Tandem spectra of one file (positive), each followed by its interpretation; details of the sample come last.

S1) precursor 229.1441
95.086 [5%] (C7H11+ loss of C5H10O4)
100.973 [4%]
101.060 [53%] (C5H9O2+ loss of C7H12O2)
101.097 [5%] (C6H13O+ loss of C6H8O3)
109.102 [7%] (C8H13+ loss of C4H8O4)
111.044 [88%] (C6H7O2+ loss of C6H14O2)
119.068 [4%]
129.055 [100%] (C6H9O3+ loss of C6H12O)
136.104 [5%]
139.135 [5%]
141.093 [6%]
147.065 [22%] (C6H11O4+ loss of C6H10)
150.141 [5%]
178.920 [5%]
211.134 [23%] (C12H19O3+ loss of H2O)
211.190 [9%]
212.068 [5%]
229.143 [32%] (C12H21O4+ (precursor))
Result: C12H21O4+; most likely C12H20O4 as [M+H]+. No structure assigned. Confidence 0.71. Retention 3.6 min.
Ranked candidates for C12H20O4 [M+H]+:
1,8-dioxacyclotetradecane-2,7-dione, O=C1CCCCC(=O)OCCCCCCO1 0.06
2-pentyl-1,3-dioxonane-4,9-dione, CCCCCC1OC(=O)CCCCC(=O)O1 0.06
C=CCCCCOC(=O)CCCCC(=O)O (in silico) 0.06
none of these 0.82

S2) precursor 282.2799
95.086 [5%] (C7H11+ loss of C11H25NO)
97.101 [9%] (C7H13+ loss of C11H23NO)
100.076 [5%] (C5H10NO+ loss of C13H26)
109.102 [4%] (C8H13+ loss of C10H23NO)
111.117 [8%] (C8H15+ loss of C10H21NO)
114.092 [7%] (C6H12NO+ loss of C12H24)
121.102 [4%] (C9H13+ loss of C9H23NO)
123.117 [4%] (C9H15+ loss of C9H21NO)
128.107 [6%] (C7H14NO+ loss of C11H22)
135.117 [6%] (C10H15+ loss of C8H21NO)
142.123 [4%] (C8H16NO+ loss of C10H20)
149.133 [5%] (C11H17+ loss of C7H19NO)
156.139 [4%] (C9H18NO+ loss of C9H18)
163.149 [4%]
177.164 [3%]
247.243 [20%] (C18H31+ loss of H2O + NH3)
265.254 [22%] (C18H33O+ loss of NH3)
282.280 [100%] (C18H36NO+ (precursor))
Result: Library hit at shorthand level: FA 18:1 amide | C18H35NO | [M+H]+. Double-bond position and branching are not determined. Class: fatty acid amide. Retention 5.8 min.

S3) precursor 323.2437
129.128 [12%] (C8H17O+ loss of C8H18O5)
133.086 [100%] (C6H13O3+ loss of C10H22O3)
151.097 [7%] (C6H15O4+ loss of C10H20O2)
173.154 [11%] (C10H21O2+ loss of C6H14O4)
177.113 [18%] (C8H17O4+ loss of C8H18O2)
195.124 [6%] (C8H19O5+ loss of C8H16O)
239.151 [12%] (C10H23O6+ loss of C6H12)
Result: The ion is C16H35O6+. Confidence 1.00. Retention 3.7 min.

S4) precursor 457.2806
101.060 [27%] (C5H9O2+)
101.096 [4%] (C6H13O+)
111.044 [80%] (C6H7O2+)
129.055 [100%] (C6H9O3+)
141.092 [19%] (C8H13O2+)
147.066 [24%] (C6H11O4+)
147.117 [5%] (C11H15+)
175.113 [4%] (C12H15O+)
193.123 [12%] (C12H17O2+)
211.134 [90%] (C12H19O3+)
229.144 [54%] (C12H21O4+)
329.233 [4%] (C18H33O5+ loss of C6H8O3)
339.182 [10%] (C18H27O6+ loss of C6H14O2)
439.271 [5%] (C24H39O7+ loss of H2O)
Result: Best ion formula, uncertain: C24H41O8+. Confidence 0.82. Retention 4.8 min.

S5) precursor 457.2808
101.060 [27%] (C5H9O2+)
101.096 [7%] (C6H13O+)
111.044 [83%] (C6H7O2+)
129.055 [100%] (C6H9O3+)
141.091 [19%] (C8H13O2+)
147.066 [25%] (C6H11O4+)
175.112 [4%] (C12H15O+)
193.123 [10%] (C12H17O2+)
211.134 [96%] (C12H19O3+)
229.144 [53%] (C12H21O4+)
329.231 [5%]
339.180 [10%] (C18H27O6+ loss of C6H14O2)
439.270 [5%] (C24H39O7+ loss of H2O)
457.279 [4%] (C24H41O8+ (precursor))
Result: Best ion formula, uncertain: C24H41O8+. Confidence 0.82. Retention 5.1 min.

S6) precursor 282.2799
95.086 [5%] (C7H11+ loss of C11H25NO)
97.101 [9%] (C7H13+ loss of C11H23NO)
100.076 [4%] (C5H10NO+ loss of C13H26)
109.101 [5%] (C8H13+ loss of C10H23NO)
111.081 [3%] (C7H11O+ loss of C11H25N)
111.117 [6%] (C8H15+ loss of C10H21NO)
114.092 [7%] (C6H12NO+ loss of C12H24)
121.102 [4%] (C9H13+ loss of C9H23NO)
125.096 [3%] (C8H13O+ loss of C10H23N)
128.107 [6%] (C7H14NO+ loss of C11H22)
135.117 [5%] (C10H15+ loss of C8H21NO)
142.123 [4%] (C8H16NO+ loss of C10H20)
149.133 [5%] (C11H17+ loss of C7H19NO)
156.138 [3%] (C9H18NO+ loss of C9H18)
163.149 [4%]
247.243 [19%] (C18H31+ loss of H2O + NH3)
265.253 [19%] (C18H33O+ loss of NH3)
282.280 [100%] (C18H36NO+ (precursor))
Result: C18H35NO, seen as [M+H]+: FA 18:1 amide. The chain is known only by its carbons and double bonds. Retention 5.4 min.

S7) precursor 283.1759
133.086 [100%] (C6H13O3+ (*CCOCCOCCO))
177.113 [19%] (C8H17O4+ (*CCOCCOCCOCCO))
195.124 [6%] (C8H19O5+ (*OCCOCCOCCOCCO))
239.150 [6%] (C10H23O6+ loss of C2H4O)
266.257 [4%]
283.177 [16%] (C12H27O7+ (precursor))
Result: C12H26O7, seen as [M+H]+; assigned to Hexaethylene glycol, OCCOCCOCCOCCOCCOCCO. Class: Organooxygen compounds. Confidence 0.95. Retention 2.3 min.
Ranked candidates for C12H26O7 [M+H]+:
Hexaethylene glycol, OCCOCCOCCOCCOCCOCCO 0.95
none of these 0.05

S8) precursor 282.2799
95.086 [6%] (C7H11+ loss of C11H25NO)
97.101 [9%] (C7H13+ loss of C11H23NO)
100.076 [4%] (C5H10NO+ loss of C13H26)
109.102 [4%] (C8H13+ loss of C10H23NO)
111.117 [8%] (C8H15+ loss of C10H21NO)
114.092 [7%] (C6H12NO+ loss of C12H24)
121.102 [3%] (C9H13+ loss of C9H23NO)
123.117 [3%] (C9H15+ loss of C9H21NO)
128.107 [6%] (C7H14NO+ loss of C11H22)
135.117 [7%] (C10H15+ loss of C8H21NO)
139.113 [3%] (C9H15O+ loss of C9H21N)
142.123 [4%] (C8H16NO+ loss of C10H20)
149.133 [5%] (C11H17+ loss of C7H19NO)
156.139 [4%] (C9H18NO+ loss of C9H18)
177.164 [3%]
247.243 [22%] (C18H31+ loss of H2O + NH3)
265.254 [20%] (C18H33O+ loss of NH3)
282.280 [100%] (C18H36NO+ (precursor))
Result: FA 18:1 amide, C18H35NO, [M+H]+ (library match). Retention 4.1 min.

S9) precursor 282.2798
95.086 [5%] (C7H11+ loss of C11H25NO)
97.101 [9%] (C7H13+ loss of C11H23NO)
100.076 [4%] (C5H10NO+ loss of C13H26)
109.102 [5%] (C8H13+ loss of C10H23NO)
111.081 [3%] (C7H11O+ loss of C11H25N)
111.117 [6%] (C8H15+ loss of C10H21NO)
114.092 [8%] (C6H12NO+ loss of C12H24)
121.101 [4%] (C9H13+ loss of C9H23NO)
125.096 [3%] (C8H13O+ loss of C10H23N)
128.107 [5%] (C7H14NO+ loss of C11H22)
135.117 [7%] (C10H15+ loss of C8H21NO)
142.123 [4%] (C8H16NO+ loss of C10H20)
149.133 [5%] (C11H17+ loss of C7H19NO)
156.139 [3%] (C9H18NO+ loss of C9H18)
163.149 [4%]
247.243 [20%] (C18H31+ loss of H2O + NH3)
265.254 [19%] (C18H33O+ loss of NH3)
282.280 [100%] (C18H36NO+ (precursor))
Result: [M+H]+ of FA 18:1 amide, C18H35NO; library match, given at the level the spectrum supports. Double-bond position and branching are not determined. Retention 6.1 min.

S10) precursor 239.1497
107.071 [6%] (C4H11O3+ (*OCCOCCO))
133.086 [100%] (C6H13O3+ (*CCOCCOCCO))
151.061 [7%] (C5H11O5+ loss of C5H12O)
151.097 [9%] (C6H15O4+ (*OCCOCCOCCO))
177.113 [12%] (C8H17O4+ (*CCOCCOCCOCCO))
195.124 [7%] (C8H19O5+ loss of C2H4O)
239.149 [23%] (C10H23O6+ (precursor))
Result: C10H22O6, seen as [M+H]+; assigned to pentaethylene glycol, OCCOCCOCCOCCOCCO. Confidence 0.92. Retention 2.3 min.
Ranked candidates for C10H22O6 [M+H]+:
pentaethylene glycol, OCCOCCOCCOCCOCCO 0.92
none of these 0.08

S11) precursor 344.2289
133.086 [100%] (C6H13O3+ (*CCOCCOCCO))
177.113 [29%] (C8H17O4+ (*CCOCCOCCOCCO))
221.140 [5%]
239.150 [6%] (C10H23O6+ (*OCCOCCOCCOCCOCCO))
283.177 [5%]
327.202 [35%] (C14H31O8+ loss of NH3)
Result: C14H30O8, seen as [M+NH4]+; assigned to heptaethylene glycol, OCCOCCOCCOCCOCCOCCOCCO. Class: Organooxygen compounds. Confidence 0.99. Retention 2.3 min.
Ranked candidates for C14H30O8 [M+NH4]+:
heptaethylene glycol, OCCOCCOCCOCCOCCOCCOCCO 0.99
none of these 0.01

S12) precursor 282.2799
95.086 [7%] (C7H11+ loss of C11H25NO)
97.101 [13%] (C7H13+ loss of C11H23NO)
100.076 [7%] (C5H10NO+ loss of C13H26)
109.101 [8%] (C8H13+ loss of C10H23NO)
111.081 [5%] (C7H11O+ loss of C11H25N)
111.117 [11%] (C8H15+ loss of C10H21NO)
114.092 [12%] (C6H12NO+ loss of C12H24)
121.102 [6%] (C9H13+ loss of C9H23NO)
123.117 [6%] (C9H15+ loss of C9H21NO)
128.107 [9%] (C7H14NO+ loss of C11H22)
135.117 [9%] (C10H15+ loss of C8H21NO)
139.112 [5%] (C9H15O+ loss of C9H21N)
142.123 [5%] (C8H16NO+ loss of C10H20)
149.133 [9%] (C11H17+ loss of C7H19NO)
163.149 [5%]
247.243 [24%] (C18H31+ loss of H2O + NH3)
265.253 [20%] (C18H33O+ loss of NH3)
282.280 [100%] (C18H36NO+ (precursor))
Result: [M+H]+ of FA 18:1 amide, C18H35NO; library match, given at the level the spectrum supports. Double-bond position and branching are not determined. Class: fatty acid amide. Retention 4.6 min.

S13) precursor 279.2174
95.086 [7%] (C7H11+ loss of C7H20O5)
107.070 [13%] (C4H11O3+ loss of C10H20O2)
109.101 [6%] (C8H13+ loss of C6H18O5)
123.117 [5%] (C9H15+ loss of C5H16O5)
129.128 [15%] (C8H17O+ loss of C6H14O4)
133.086 [100%] (C6H13O3+ loss of C8H18O2)
151.097 [17%] (C6H15O4+ loss of C8H16O)
173.154 [11%] (C10H21O2+ loss of C4H10O3)
177.113 [21%] (C8H17O4+ loss of C6H14O)
195.124 [50%] (C8H19O5+ loss of C6H12)
197.130 [64%]
235.191 [5%] (C12H27O4+ loss of C2H4O)
261.223 [7%]
Result: C14H31O5+; most likely C14H30O5 as [M+H]+. No structure assigned. Class: Organooxygen compounds. Confidence 0.99. Retention 3.8 min.
Ranked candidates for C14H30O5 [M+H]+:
2-[2-[2-(2-hexoxyethoxy)ethoxy]ethoxy]ethanol, CCCCCCOCCOCCOCCOCCO (in silico) 0.09
2-[2-[2-[2-(3-methylpentoxy)ethoxy]ethoxy]ethoxy]ethanol, CCC(C)CCOCCOCCOCCOCCO 0.05
2-[2-[2-[2-(4-methylpentoxy)ethoxy]ethoxy]ethoxy]ethanol, CC(C)CCCOCCOCCOCCOCCO 0.03
none of these 0.83

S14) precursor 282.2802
95.086 [5%] (C7H11+ loss of C11H25NO)
97.065 [3%] (C6H9O+ loss of C12H27N)
97.102 [9%] (C7H13+ loss of C11H23NO)
100.076 [5%] (C5H10NO+ loss of C13H26)
109.102 [4%] (C8H13+ loss of C10H23NO)
111.117 [6%] (C8H15+ loss of C10H21NO)
114.092 [7%] (C6H12NO+ loss of C12H24)
121.102 [5%] (C9H13+ loss of C9H23NO)
123.117 [3%] (C9H15+ loss of C9H21NO)
128.107 [5%] (C7H14NO+ loss of C11H22)
135.117 [5%] (C10H15+ loss of C8H21NO)
139.112 [4%] (C9H15O+ loss of C9H21N)
149.133 [5%] (C11H17+ loss of C7H19NO)
163.149 [4%]
177.165 [3%]
247.243 [19%] (C18H31+ loss of H2O + NH3)
265.254 [20%] (C18H33O+ loss of NH3)
282.280 [100%] (C18H36NO+ (precursor))
Result: C18H35NO, seen as [M+H]+: FA 18:1 amide. Double-bond position and branching are not determined. Retention 3.6 min.

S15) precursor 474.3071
101.060 [13%] (C5H9O2+)
111.044 [50%] (C6H7O2+)
129.055 [75%] (C6H9O3+)
141.092 [16%] (C8H13O2+)
147.066 [21%] (C6H11O4+)
193.123 [10%] (C12H17O2+)
211.134 [100%] (C12H19O3+)
229.144 [93%] (C12H21O4+)
247.155 [5%] (C12H23O5+)
311.223 [7%] (C18H31O4+ loss of C6H13NO4)
321.171 [4%]
329.234 [17%] (C18H33O5+ loss of C6H11NO3)
339.182 [20%]
357.192 [13%] (C18H29O7+ loss of C6H15NO)
421.260 [6%] (C24H37O6+ loss of 2 H2O + NH3)
439.271 [21%] (C24H39O7+ loss of H2O + NH3)
457.282 [37%] (C24H41O8+ loss of NH3)
Result: The ion is C24H44NO8+. Confidence 0.97. Retention 4.8 min.

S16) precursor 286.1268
105.070 [100%] (C8H9+ loss of C9H11NOS)
182.064 [76%] (C9H12NOS+ loss of C8H8)
208.080 [11%] (C11H14NOS+ loss of C6H6)
286.127 [50%] (C17H20NOS+ (precursor))
Result: C17H20NOS+; most likely C17H19NOS as [M+H]+. No structure assigned. Class: Benzene and substituted derivatives. Confidence 0.94. Retention 5.3 min.

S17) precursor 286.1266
105.070 [100%] (C8H9+ loss of C9H11NOS)
182.064 [54%] (C9H12NOS+ loss of C8H8)
208.080 [14%] (C11H14NOS+ loss of C6H6)
286.127 [73%] (C17H20NOS+ (precursor))
Result: C17H20NOS+; most likely C17H19NOS as [M+H]+. No structure assigned. Class: Benzene and substituted derivatives. Confidence 0.94. Retention 5.4 min.

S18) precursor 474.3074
101.060 [16%] (C5H9O2+)
111.044 [56%] (C6H7O2+)
129.055 [92%] (C6H9O3+)
141.091 [16%] (C8H13O2+)
147.066 [28%] (C6H11O4+)
175.112 [4%] (C12H15O+)
193.124 [12%] (C12H17O2+)
211.134 [100%] (C12H19O3+)
229.144 [91%] (C12H21O4+)
247.154 [5%] (C12H23O5+)
311.221 [4%]
321.169 [6%]
329.234 [15%] (C18H33O5+ loss of C6H11NO3)
339.181 [21%]
357.193 [12%] (C18H29O7+ loss of C6H15NO)
421.259 [6%] (C24H37O6+ loss of 2 H2O + NH3)
439.269 [19%] (C24H39O7+ loss of H2O + NH3)
457.282 [33%] (C24H41O8+ loss of NH3)
Result: The ion is C24H44NO8+. Confidence 0.97. Retention 5.3 min.

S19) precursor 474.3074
101.060 [14%] (C5H9O2+)
111.044 [48%] (C6H7O2+)
129.055 [75%] (C6H9O3+)
141.092 [18%] (C8H13O2+)
147.066 [21%] (C6H11O4+)
175.113 [4%] (C12H15O+)
193.123 [11%] (C12H17O2+)
211.134 [100%] (C12H19O3+)
229.144 [97%] (C12H21O4+)
247.155 [6%] (C12H23O5+)
311.223 [6%] (C18H31O4+ loss of C6H13NO4)
329.233 [16%] (C18H33O5+ loss of C6H11NO3)
339.181 [21%]
357.192 [14%] (C18H29O7+ loss of C6H15NO)
421.260 [6%] (C24H37O6+ loss of 2 H2O + NH3)
439.271 [22%] (C24H39O7+ loss of H2O + NH3)
457.281 [37%] (C24H41O8+ loss of NH3)
Result: The ion is C24H44NO8+. Confidence 0.97. Retention 5.1 min.

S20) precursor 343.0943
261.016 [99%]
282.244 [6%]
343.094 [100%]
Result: Level 4: C20H14F3O2+. Retention 3.4 min.

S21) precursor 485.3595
102.092 [12%] (C5H12NO+)
123.117 [1%] (C9H15+)
184.170 [10%] (C11H22NO+)
209.204 [1%]
302.198 [5%] (C15H28NO5+ loss of C11H21NO)
385.270 [2%] (C20H37N2O5+ loss of C6H12O)
485.360 [100%] (C26H49N2O6+ (precursor))
Result: C26H49N2O6+; most likely C26H48N2O6 as [M+H]+. No structure assigned. Class: Piperidines. Confidence 0.99. Retention 3.4 min.
Ranked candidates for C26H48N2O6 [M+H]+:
CC1(C)CC(OC(=O)CCC(=O)OC2CC(C)(C)N(CCO)C(C)(C)C2)CC(C)(C)N1CCO 0.49
CCON1C(C)(C)CC(OC(=O)CCC(=O)OC2CC(C)(C)N(OCC)C(C)(C)C2)CC1(C)C 0.05
none of these 0.46

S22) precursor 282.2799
95.086 [7%] (C7H11+ loss of C11H25NO)
97.101 [14%] (C7H13+ loss of C11H23NO)
100.076 [6%] (C5H10NO+ loss of C13H26)
100.112 [8%]
109.101 [6%] (C8H13+ loss of C10H23NO)
111.117 [8%] (C8H15+ loss of C10H21NO)
114.092 [10%] (C6H12NO+ loss of C12H24)
121.102 [5%] (C9H13+ loss of C9H23NO)
123.117 [6%] (C9H15+ loss of C9H21NO)
128.107 [8%] (C7H14NO+ loss of C11H22)
135.117 [7%] (C10H15+ loss of C8H21NO)
142.123 [6%] (C8H16NO+ loss of C10H20)
147.117 [5%]
149.133 [7%] (C11H17+ loss of C7H19NO)
183.139 [6%]
247.243 [23%] (C18H31+ loss of H2O + NH3)
265.254 [23%] (C18H33O+ loss of NH3)
282.280 [100%] (C18H36NO+ (precursor))
Result: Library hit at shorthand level: FA 18:1 amide | C18H35NO | [M+H]+. Double-bond position and branching are not determined. (fatty acid amide). Retention 5.9 min.

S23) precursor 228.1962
95.086 [52%] (C7H11+ loss of C6H15NO2)
97.101 [23%] (C7H13+ loss of C6H13NO2)
109.101 [48%] (C8H13+ loss of C5H13NO2)
111.081 [9%] (C7H11O+ loss of C6H15NO)
119.086 [15%] (C9H11+ loss of C4H15NO2)
123.081 [7%] (C8H11O+ loss of C5H15NO)
123.117 [7%] (C9H15+ loss of C4H11NO2)
133.101 [16%] (C10H13+ loss of C3H13NO2)
135.117 [7%] (C10H15+ loss of C3H11NO2)
137.096 [10%]
147.117 [9%] (C11H15+ loss of C2H11NO2)
149.133 [8%] (C11H17+ loss of C2H9NO2)
151.149 [17%] (C11H19+ loss of C2H7NO2)
175.149 [100%] (C13H19+ loss of 2 H2O + NH3)
193.159 [65%] (C13H21O+ loss of H2O + NH3)
210.186 [67%] (C13H24NO+ loss of H2O)
211.170 [36%] (C13H23O2+ loss of NH3)
228.197 [75%] (C13H26NO2+ (precursor))
Result: The ion is C13H26NO2+. Class: Fatty Acyls. Confidence 1.00. Retention 3.4 min.

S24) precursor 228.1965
95.086 [54%] (C7H11+ loss of C6H15NO2)
97.102 [23%] (C7H13+ loss of C6H13NO2)
109.102 [54%] (C8H13+ loss of C5H13NO2)
111.081 [11%] (C7H11O+ loss of C6H15NO)
119.086 [12%] (C9H11+ loss of C4H15NO2)
123.117 [9%] (C9H15+ loss of C4H11NO2)
133.102 [17%] (C10H13+ loss of C3H13NO2)
135.117 [8%] (C10H15+ loss of C3H11NO2)
137.097 [10%]
147.118 [10%] (C11H15+ loss of C2H11NO2)
149.133 [9%] (C11H17+ loss of C2H9NO2)
151.113 [7%] (C10H15O+ loss of C3H11NO)
151.149 [15%] (C11H19+ loss of C2H7NO2)
175.149 [100%] (C13H19+ loss of 2 H2O + NH3)
193.160 [69%] (C13H21O+ loss of H2O + NH3)
210.186 [63%] (C13H24NO+ loss of H2O)
211.170 [37%] (C13H23O2+ loss of NH3)
228.197 [83%] (C13H26NO2+ (precursor))
Result: The ion is C13H26NO2+. Class: Fatty Acyls. Confidence 1.00. Retention 3.2 min.

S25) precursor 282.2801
95.086 [4%] (C7H11+ loss of C11H25NO)
97.101 [9%] (C7H13+ loss of C11H23NO)
109.102 [4%] (C8H13+ loss of C10H23NO)
111.081 [4%] (C7H11O+ loss of C11H25N)
111.117 [7%] (C8H15+ loss of C10H21NO)
114.092 [6%] (C6H12NO+ loss of C12H24)
121.101 [5%] (C9H13+ loss of C9H23NO)
123.117 [4%] (C9H15+ loss of C9H21NO)
125.096 [3%] (C8H13O+ loss of C10H23N)
128.107 [5%] (C7H14NO+ loss of C11H22)
135.117 [6%] (C10H15+ loss of C8H21NO)
142.123 [5%] (C8H16NO+ loss of C10H20)
149.133 [5%] (C11H17+ loss of C7H19NO)
163.148 [4%]
247.243 [21%] (C18H31+ loss of H2O + NH3)
250.178 [4%]
265.254 [17%] (C18H33O+ loss of NH3)
282.280 [100%] (C18H36NO+ (precursor))
Result: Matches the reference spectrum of FA 18:1 amide: C18H35NO, ion [M+H]+. The chain is known only by its carbons and double bonds. Class: fatty acid amide. Retention 2.9 min.

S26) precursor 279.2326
95.086 [30%] (C7H11+ loss of C11H20O2)
109.102 [26%] (C8H13+ loss of C10H18O2)
121.101 [4%] (C9H13+ loss of C9H18O2)
123.117 [24%] (C9H15+ loss of C9H16O2)
135.117 [5%] (C10H15+ loss of C8H16O2)
137.133 [19%] (C10H17+ loss of C8H14O2)
151.149 [9%] (C11H19+ loss of C7H12O2)
167.107 [4%] (C10H15O2+ loss of C8H16)
173.133 [8%]
177.128 [5%] (C12H17O+ loss of C6H14O)
181.123 [5%] (C11H17O2+ loss of C7H14)
187.149 [6%]
195.139 [8%] (C12H19O2+ loss of C6H12)
209.155 [9%] (C13H21O2+ loss of C5H10)
223.170 [5%] (C14H23O2+ loss of C4H8)
243.211 [4%] (C18H27+ loss of 2 H2O)
261.222 [6%] (C18H29O+ loss of H2O)
279.233 [100%] (C18H31O2+ (precursor))
Result: The ion is C18H31O2+. Confidence 1.00. Retention 4.3 min.

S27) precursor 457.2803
101.060 [24%] (C5H9O2+)
101.096 [4%] (C6H13O+)
111.044 [73%] (C6H7O2+)
129.055 [100%] (C6H9O3+)
141.091 [19%] (C8H13O2+)
147.066 [22%] (C6H11O4+)
193.123 [10%] (C12H17O2+)
211.134 [87%] (C12H19O3+)
229.144 [50%] (C12H21O4+)
339.181 [9%] (C18H27O6+ loss of C6H14O2)
439.271 [4%] (C24H39O7+ loss of H2O)
Result: Best ion formula, uncertain: C24H41O8+. Confidence 0.82. Retention 4.9 min.

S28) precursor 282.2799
95.086 [6%] (C7H11+ loss of C11H25NO)
97.101 [9%] (C7H13+ loss of C11H23NO)
100.076 [4%] (C5H10NO+ loss of C13H26)
109.102 [5%] (C8H13+ loss of C10H23NO)
111.081 [3%] (C7H11O+ loss of C11H25N)
111.117 [8%] (C8H15+ loss of C10H21NO)
114.092 [6%] (C6H12NO+ loss of C12H24)
121.102 [3%] (C9H13+ loss of C9H23NO)
123.117 [3%] (C9H15+ loss of C9H21NO)
128.107 [6%] (C7H14NO+ loss of C11H22)
135.117 [6%] (C10H15+ loss of C8H21NO)
142.123 [3%] (C8H16NO+ loss of C10H20)
149.133 [5%] (C11H17+ loss of C7H19NO)
156.139 [4%] (C9H18NO+ loss of C9H18)
163.149 [4%]
247.243 [20%] (C18H31+ loss of H2O + NH3)
265.254 [21%] (C18H33O+ loss of NH3)
282.280 [100%] (C18H36NO+ (precursor))
Result: FA 18:1 amide, C18H35NO, [M+H]+ (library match). Belongs to fatty acid amide. Retention 5.2 min.

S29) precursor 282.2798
95.086 [5%] (C7H11+ loss of C11H25NO)
97.101 [10%] (C7H13+ loss of C11H23NO)
100.076 [5%] (C5H10NO+ loss of C13H26)
109.101 [5%] (C8H13+ loss of C10H23NO)
111.081 [3%] (C7H11O+ loss of C11H25N)
111.117 [6%] (C8H15+ loss of C10H21NO)
114.092 [8%] (C6H12NO+ loss of C12H24)
121.101 [4%] (C9H13+ loss of C9H23NO)
123.117 [4%] (C9H15+ loss of C9H21NO)
128.107 [6%] (C7H14NO+ loss of C11H22)
135.117 [6%] (C10H15+ loss of C8H21NO)
142.123 [4%] (C8H16NO+ loss of C10H20)
149.133 [5%] (C11H17+ loss of C7H19NO)
156.138 [4%] (C9H18NO+ loss of C9H18)
163.148 [4%]
247.243 [21%] (C18H31+ loss of H2O + NH3)
265.253 [19%] (C18H33O+ loss of NH3)
282.280 [100%] (C18H36NO+ (precursor))
Result: C18H35NO, seen as [M+H]+: FA 18:1 amide. The chain is known only by its carbons and double bonds. (fatty acid amide). Retention 5.6 min.

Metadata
Organism: Homo sapiens
Mass spectrometer: LTQ Orbitrap Velos
Strain: HEK293T-ACE2
Material: cells
Treatment: mock infection
Study: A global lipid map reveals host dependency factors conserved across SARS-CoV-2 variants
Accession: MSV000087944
